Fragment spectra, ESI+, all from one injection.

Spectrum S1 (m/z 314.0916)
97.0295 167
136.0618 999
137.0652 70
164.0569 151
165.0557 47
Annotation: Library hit: 5'-Deoxy-5'-(methylsulfinyl)adenosine; C11H15N5O4S; [M+H]+; CS(=O)CC1OC(n2cnc3c(N)ncnc32)C(O)C1O. tR 21 s.
Peak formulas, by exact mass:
- 164.0569 = C6H6N5O+
- 136.0618 = C5H6N5+ protonated adenine

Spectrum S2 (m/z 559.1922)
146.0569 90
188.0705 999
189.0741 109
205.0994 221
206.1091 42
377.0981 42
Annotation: Not annotated. tR 59 s.

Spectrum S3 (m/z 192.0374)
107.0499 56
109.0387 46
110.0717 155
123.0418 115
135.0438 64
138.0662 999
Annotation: No annotation. tR 122 s.

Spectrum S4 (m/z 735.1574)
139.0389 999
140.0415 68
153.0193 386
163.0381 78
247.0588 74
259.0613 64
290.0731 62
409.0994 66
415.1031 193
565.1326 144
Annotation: Ion C36H31O17+, likely [M+H]+ of C36H30O17; structure open. tR 204 s.
Peak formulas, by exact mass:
- 565.1326 = C29H25O12+
- 415.1031 = C21H19O9+
- 163.0381 = C9H7O3+
- 139.0389 = C7H7O3+

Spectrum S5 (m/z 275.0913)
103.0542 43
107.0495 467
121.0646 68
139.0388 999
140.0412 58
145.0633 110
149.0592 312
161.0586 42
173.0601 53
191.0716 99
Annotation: C15H14O5, seen as [M+H]+. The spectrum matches Afzelechin, Oc1ccc(C2Oc3cc(O)cc(O)c3CC2O)cc1 (MSI level 2). tR 208 s.
Peak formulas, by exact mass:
- 173.0601 = C11H9O2+
- 149.0592 = C9H9O2+
- 139.0388 = C7H7O3+
- 121.0646 = C8H9O+
- 107.0495 = C7H7O+ hydroxybenzyl
- 103.0542 = C8H7+

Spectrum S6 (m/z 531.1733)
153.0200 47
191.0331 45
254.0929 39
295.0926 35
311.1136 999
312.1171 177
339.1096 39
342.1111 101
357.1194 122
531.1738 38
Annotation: Best formula C23H21F3N8O4 as [M+H]+; not identified further. tR 208 s.
Peak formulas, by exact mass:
- 531.1738 = precursor
- 311.1136 = C16H15N4O3+
- 153.0200 = C5H2FN4O+

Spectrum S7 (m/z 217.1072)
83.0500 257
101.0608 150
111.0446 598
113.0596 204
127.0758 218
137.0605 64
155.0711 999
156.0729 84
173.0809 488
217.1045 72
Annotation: The ion is C10H17O5+. This ion alone may not settle the call. tR 210 s.
Peak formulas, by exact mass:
- 217.1045 = precursor
- 173.0809 = C8H13O4+ loss of C2H4O
- 155.0711 = C8H11O3+ loss of C2H6O2
- 137.0605 = C8H9O2+ loss of C2H8O3
- 127.0758 = C7H11O2+ loss of C3H6O3
- 113.0596 = C6H9O2+
- 111.0446 = C6H7O2+
- 83.0500 = C5H7O+

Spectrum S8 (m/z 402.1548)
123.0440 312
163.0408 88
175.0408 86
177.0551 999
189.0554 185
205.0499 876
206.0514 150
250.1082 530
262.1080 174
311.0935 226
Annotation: C21H23NO7, [M+H]+: Puerins I-IV or an isomer (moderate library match). CCN1C(=O)CCC1c1c(O)cc(O)c2c1OC(c1ccc(O)c(O)c1)C(O)C2. tR 218 s.
Peak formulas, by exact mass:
- 311.0935 = C21H13NO2+•
- 262.1080 = C14H16NO4+
- 250.1082 = C13H16NO4+
- 205.0499 = C11H9O4+
- 189.0554 = C11H9O3+
- 177.0551 = C10H9O3+
- 123.0440 = C7H7O2+

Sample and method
Source given for the study: food metagenome
Mass spectrometer: maXis
Extract: ethanol-water
Method: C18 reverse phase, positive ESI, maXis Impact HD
Material: food
Title: GFOP - Food - Plate1-26;28
Keywords: Food, Global FoodOmics, GFOP, Beverage
